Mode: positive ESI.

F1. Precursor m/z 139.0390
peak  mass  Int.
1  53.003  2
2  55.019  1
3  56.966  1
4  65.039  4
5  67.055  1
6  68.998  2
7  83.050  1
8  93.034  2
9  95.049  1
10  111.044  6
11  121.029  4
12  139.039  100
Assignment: Ion C7H7O3+, likely [M+H]+ of C7H6O3; structure open. CE 27.5.
Candidates for C7H6O3 [M+H]+, with the chance of each: O=c1ccc(O)ccc1O (in silico), p=0.11 | 2,4-Dihydroxybenzaldehyde, O=Cc1ccc(O)cc1O, p=0.07 | 3,6-dihydroxycyclohepta-2,4,6-trien-1-one, O=c1cc(O)ccc(O)c1, p=0.06 | 4,6-dihydrofuro[3,2-c]pyran-2-one, O=C1C=C2COCC=C2O1, p=0.06 | not listed, p=0.70
Peak formulas, by exact mass: 139.039 C7H7O3+ (precursor) | 121.029 C7H5O2+ (loss of H2O) | 111.044 C6H7O2+ (loss of CO) | 95.049 C6H7O+ (loss of CO2) | 93.034 C6H5O+ (loss of CH2O2) | 83.050 C5H7O+ (loss of C2O2) | 68.998 C3HO2+ (loss of C4H6O) | 67.055 C5H7+ (loss of C2O3) | 65.039 C5H5+ (loss of C2H2O3) | 55.019 C3H3O+ (loss of C4H4O2) | 53.003 C3HO+ (loss of C4H6O2)

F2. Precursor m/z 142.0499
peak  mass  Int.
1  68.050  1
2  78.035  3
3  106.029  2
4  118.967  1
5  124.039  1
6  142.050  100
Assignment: Ion C6H8NO3+, likely [M+H]+ of C6H7NO3; structure open. CE 27.5.
Candidates for C6H7NO3 [M+H]+, with the chance of each: 5-hydroxy-2-(hydroxymethyl)-1H-pyridin-4-one, O=c1cc(CO)[nH]cc1O, p=0.13 | 3-hydroxy-5-(hydroxymethyl)-1H-pyridin-2-one, O=c1[nH]cc(CO)cc1O, p=0.06 | not listed, p=0.81
Peak formulas, by exact mass: 142.050 C6H8NO3+ (precursor) | 124.039 C6H6NO2+ (loss of H2O) | 106.029 C6H4NO+ (loss of 2 H2O) | 78.035 C5H4N+ (loss of CH2O2 + H2O) | 68.050 C4H6N+ (loss of C2H2O3)

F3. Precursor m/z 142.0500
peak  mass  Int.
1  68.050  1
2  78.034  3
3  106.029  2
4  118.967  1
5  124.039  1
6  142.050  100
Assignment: Ion C6H8NO3+, likely [M+H]+ of C6H7NO3; structure open. CE 27.5.
Candidates for C6H7NO3 [M+H]+, with the chance of each: 5-hydroxy-2-(hydroxymethyl)-1H-pyridin-4-one, O=c1cc(CO)[nH]cc1O, p=0.13 | 3-hydroxy-5-(hydroxymethyl)-1H-pyridin-2-one, O=c1[nH]cc(CO)cc1O, p=0.06 | not listed, p=0.81
Peak formulas, by exact mass: 142.050 C6H8NO3+ (precursor) | 124.039 C6H6NO2+ (loss of H2O) | 106.029 C6H4NO+ (loss of 2 H2O) | 78.034 C5H4N+ (loss of CH2O2 + H2O) | 68.050 C4H6N+ (loss of C2H2O3)

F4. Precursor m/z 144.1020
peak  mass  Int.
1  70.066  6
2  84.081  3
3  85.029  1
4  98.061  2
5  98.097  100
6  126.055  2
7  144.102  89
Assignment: The ion is C7H14NO2+. CE 27.5.
Peak formulas, by exact mass: 144.102 C7H14NO2+ (precursor) | 98.097 C6H12N+ (loss of CH2O2) | 70.066 C4H8N+ (loss of C3H6O2)

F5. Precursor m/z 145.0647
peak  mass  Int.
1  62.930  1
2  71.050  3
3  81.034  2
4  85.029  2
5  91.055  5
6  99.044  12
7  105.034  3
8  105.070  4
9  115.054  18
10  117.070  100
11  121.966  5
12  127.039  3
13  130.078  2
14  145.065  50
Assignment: The ion is C10H9O+. CE 27.5.
Peak formulas, by exact mass: 145.065 C10H9O+ (precursor) | 117.070 C9H9+ (loss of CO) | 115.054 C9H7+ (loss of CH2O) | 91.055 C7H7+ (loss of C3H2O)

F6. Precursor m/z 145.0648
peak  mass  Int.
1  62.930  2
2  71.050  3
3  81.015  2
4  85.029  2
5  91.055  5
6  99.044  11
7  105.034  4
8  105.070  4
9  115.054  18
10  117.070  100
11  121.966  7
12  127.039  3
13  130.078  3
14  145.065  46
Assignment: The ion is C10H9O+. CE 27.5.
Peak formulas, by exact mass: 145.065 C10H9O+ (precursor) | 117.070 C9H9+ (loss of CO) | 115.054 C9H7+ (loss of CH2O) | 105.034 C7H5O+ (loss of C3H4) | 91.055 C7H7+ (loss of C3H2O)

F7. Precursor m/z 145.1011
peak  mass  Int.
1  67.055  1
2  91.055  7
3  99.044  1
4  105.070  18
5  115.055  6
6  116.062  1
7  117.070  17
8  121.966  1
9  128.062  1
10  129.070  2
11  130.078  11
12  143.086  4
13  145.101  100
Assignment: The ion is C11H13+. CE 27.5.
Peak formulas, by exact mass: 145.101 C11H13+ (precursor) | 130.078 C10H10+• | 129.070 C10H9+ (loss of CH4) | 117.070 C9H9+ (loss of C2H4) | 115.055 C9H7+ (loss of C2H6) | 105.070 C8H9+ (loss of C3H4) | 91.055 C7H7+ (loss of C4H6)

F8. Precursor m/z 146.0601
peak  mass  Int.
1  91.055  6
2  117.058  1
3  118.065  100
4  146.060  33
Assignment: The ion is C9H8NO+. CE 27.5.
Peak formulas, by exact mass: 146.060 C9H8NO+ (precursor) | 118.065 C8H8N+ (loss of CO) | 91.055 C7H7+ (loss of C2HNO)

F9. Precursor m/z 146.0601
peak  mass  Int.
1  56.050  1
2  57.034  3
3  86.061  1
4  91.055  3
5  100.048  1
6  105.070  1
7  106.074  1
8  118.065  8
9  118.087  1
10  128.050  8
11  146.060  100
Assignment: The ion is C9H8NO+. CE 27.5.
Peak formulas, by exact mass: 146.060 C9H8NO+ (precursor) | 128.050 C9H6N+ (loss of H2O) | 118.065 C8H8N+ (loss of CO) | 91.055 C7H7+ (loss of C2HNO) | 57.034 C3H5O+ (loss of C6H3N)

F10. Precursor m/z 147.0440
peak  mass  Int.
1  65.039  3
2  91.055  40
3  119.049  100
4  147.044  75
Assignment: The ion is C9H7O2+. CE 27.5.
Peak formulas, by exact mass: 147.044 C9H7O2+ (precursor) | 119.049 C8H7O+ (loss of CO) | 91.055 C7H7+ (loss of C2O2)

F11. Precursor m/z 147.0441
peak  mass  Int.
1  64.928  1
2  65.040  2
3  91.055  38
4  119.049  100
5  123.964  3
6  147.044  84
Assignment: The ion is C9H7O2+. CE 27.5.
Peak formulas, by exact mass: 147.044 C9H7O2+ (precursor) | 119.049 C8H7O+ (loss of CO) | 91.055 C7H7+ (loss of C2O2)

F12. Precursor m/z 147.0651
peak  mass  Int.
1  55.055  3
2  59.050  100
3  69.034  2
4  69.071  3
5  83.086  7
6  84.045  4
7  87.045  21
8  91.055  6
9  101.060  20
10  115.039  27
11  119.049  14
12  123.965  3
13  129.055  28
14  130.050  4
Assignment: Ion C6H11O4+, likely [M+H]+ of C6H10O4; structure open. CE 27.5.
Peak formulas, by exact mass: 129.055 C6H9O3+ (loss of H2O) | 115.039 C5H7O3+ (loss of CH4O) | 101.060 C5H9O2+ (loss of CH2O2) | 87.045 C4H7O2+ (loss of C2H4O2) | 59.050 C3H7O+ (loss of C3H4O3)

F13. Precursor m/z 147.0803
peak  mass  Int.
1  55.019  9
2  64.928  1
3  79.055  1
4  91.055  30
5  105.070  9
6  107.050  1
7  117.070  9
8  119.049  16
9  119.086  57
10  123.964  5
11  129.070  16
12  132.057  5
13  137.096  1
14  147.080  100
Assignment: The ion is C10H11O+. CE 27.5.
Candidates, with the chance of each: 2-Methyl-3-phenyl-2-propenal, CC(C=O)=Cc1ccccc1 as [M+H]+, p=0.30 | 5-(cyclopenten-1-yl)-4-hydroxycyclopent-2-en-1-one, O=C1C=CC(O)C1C1=CCCC1 as [M+H-H2O]+, p=0.08 | 2-phenylbut-3-enal, C=CC(C=O)c1ccccc1 as [M+H]+, p=0.05 | not listed, p=0.57
Peak formulas, by exact mass: 147.080 C10H11O+ (precursor) | 129.070 C10H9+ (loss of H2O) | 119.086 C9H11+ (loss of CO) | 119.049 C8H7O+ (loss of C2H4) | 117.070 C9H9+ (loss of CH2O) | 105.070 C8H9+ (loss of C2H2O) | 91.055 C7H7+ (loss of C3H4O) | 55.019 C3H3O+ (loss of C7H8)

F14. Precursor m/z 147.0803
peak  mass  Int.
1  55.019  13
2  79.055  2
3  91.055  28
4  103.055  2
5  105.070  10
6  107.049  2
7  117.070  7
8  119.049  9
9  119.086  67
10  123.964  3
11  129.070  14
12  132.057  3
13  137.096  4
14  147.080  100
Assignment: The ion is C10H11O+. CE 27.5.
Peak formulas, by exact mass: 147.080 C10H11O+ (precursor) | 129.070 C10H9+ (loss of H2O) | 119.086 C9H11+ (loss of CO) | 119.049 C8H7O+ (loss of C2H4) | 117.070 C9H9+ (loss of CH2O) | 105.070 C8H9+ (loss of C2H2O) | 91.055 C7H7+ (loss of C3H4O) | 55.019 C3H3O+ (loss of C7H8)

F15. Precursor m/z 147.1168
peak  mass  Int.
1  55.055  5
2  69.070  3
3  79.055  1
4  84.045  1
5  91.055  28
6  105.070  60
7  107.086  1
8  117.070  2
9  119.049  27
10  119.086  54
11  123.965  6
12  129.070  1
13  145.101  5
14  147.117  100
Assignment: The ion is C11H15+. CE 27.5.
Peak formulas, by exact mass: 147.117 C11H15+ (precursor) | 119.086 C9H11+ (loss of C2H4) | 117.070 C9H9+ (loss of C2H6) | 105.070 C8H9+ (loss of C3H6) | 91.055 C7H7+ (loss of C4H8) | 69.070 C5H9+ (loss of C6H6) | 55.055 C4H7+ (loss of C7H8)

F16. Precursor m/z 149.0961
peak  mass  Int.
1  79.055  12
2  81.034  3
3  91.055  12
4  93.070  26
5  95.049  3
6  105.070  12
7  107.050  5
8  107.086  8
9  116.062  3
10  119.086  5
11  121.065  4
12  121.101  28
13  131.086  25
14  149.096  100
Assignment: The ion is C10H13O+. CE 27.5.
Peak formulas, by exact mass: 149.096 C10H13O+ (precursor) | 131.086 C10H11+ (loss of H2O) | 121.101 C9H13+ (loss of CO) | 121.065 C8H9O+ (loss of C2H4) | 119.086 C9H11+ (loss of CH2O) | 116.062 C9H8+• | 107.086 C8H11+ (loss of C2H2O) | 107.050 C7H7O+ (loss of C3H6) | 105.070 C8H9+ (loss of C2H4O) | 95.049 C6H7O+ (loss of C4H6) | 93.070 C7H9+ (loss of C3H4O) | 91.055 C7H7+ (loss of C3H6O) | 81.034 C5H5O+ (loss of C5H8) | 79.055 C6H7+ (loss of C4H6O)

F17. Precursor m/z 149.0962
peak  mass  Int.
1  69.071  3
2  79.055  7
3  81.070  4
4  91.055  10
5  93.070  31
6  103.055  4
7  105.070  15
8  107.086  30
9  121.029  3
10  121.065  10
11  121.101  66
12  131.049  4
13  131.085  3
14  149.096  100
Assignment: The ion is C10H13O+. CE 27.5.
Peak formulas, by exact mass: 149.096 C10H13O+ (precursor) | 131.085 C10H11+ (loss of H2O) | 121.101 C9H13+ (loss of CO) | 121.065 C8H9O+ (loss of C2H4) | 107.086 C8H11+ (loss of C2H2O) | 105.070 C8H9+ (loss of C2H4O) | 103.055 C8H7+ (loss of C2H6O) | 93.070 C7H9+ (loss of C3H4O) | 91.055 C7H7+ (loss of C3H6O) | 81.070 C6H9+ (loss of C4H4O) | 79.055 C6H7+ (loss of C4H6O) | 69.071 C5H9+ (loss of C5H4O)

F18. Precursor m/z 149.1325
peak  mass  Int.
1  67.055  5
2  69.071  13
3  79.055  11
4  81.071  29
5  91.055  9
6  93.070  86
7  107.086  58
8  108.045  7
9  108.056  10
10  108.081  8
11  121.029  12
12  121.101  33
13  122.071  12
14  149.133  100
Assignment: The ion is C11H17+. CE 27.5.
Peak formulas, by exact mass: 149.133 C11H17+ (precursor) | 121.101 C9H13+ (loss of C2H4) | 107.086 C8H11+ (loss of C3H6) | 93.070 C7H9+ (loss of C4H8) | 91.055 C7H7+ (loss of C4H10) | 81.071 C6H9+ (loss of C5H8) | 79.055 C6H7+ (loss of C5H10) | 69.071 C5H9+ (loss of C6H8) | 67.055 C5H7+ (loss of C6H10)

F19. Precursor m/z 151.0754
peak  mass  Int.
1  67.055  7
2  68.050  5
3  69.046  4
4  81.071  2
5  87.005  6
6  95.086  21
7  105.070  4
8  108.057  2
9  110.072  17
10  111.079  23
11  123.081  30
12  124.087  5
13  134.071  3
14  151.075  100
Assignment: The ion is C9H11O2+. CE 27.5.
Peak formulas, by exact mass: 151.075 C9H11O2+ (precursor) | 123.081 C8H11O+ (loss of CO) | 105.070 C8H9+ (loss of CH2O2) | 95.086 C7H11+ (loss of C2O2) | 81.071 C6H9+ (loss of C3H2O2) | 67.055 C5H7+ (loss of C4H4O2)

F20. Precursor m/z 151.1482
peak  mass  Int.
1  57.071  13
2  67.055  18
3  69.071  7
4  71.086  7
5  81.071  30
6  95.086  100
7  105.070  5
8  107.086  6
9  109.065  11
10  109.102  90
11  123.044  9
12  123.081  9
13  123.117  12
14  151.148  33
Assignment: The ion is C11H19+. CE 27.5.
Peak formulas, by exact mass: 151.148 C11H19+ (precursor) | 123.117 C9H15+ (loss of C2H4) | 109.102 C8H13+ (loss of C3H6) | 107.086 C8H11+ (loss of C3H8) | 95.086 C7H11+ (loss of C4H8) | 81.071 C6H9+ (loss of C5H10) | 71.086 C5H11+ (loss of C6H8) | 69.071 C5H9+ (loss of C6H10) | 67.055 C5H7+ (loss of C6H12) | 57.071 C4H9+ (loss of C7H10)

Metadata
Source given for the study: Taxus wallichiana var. chinensis
Instrument: Q Exactive
Study: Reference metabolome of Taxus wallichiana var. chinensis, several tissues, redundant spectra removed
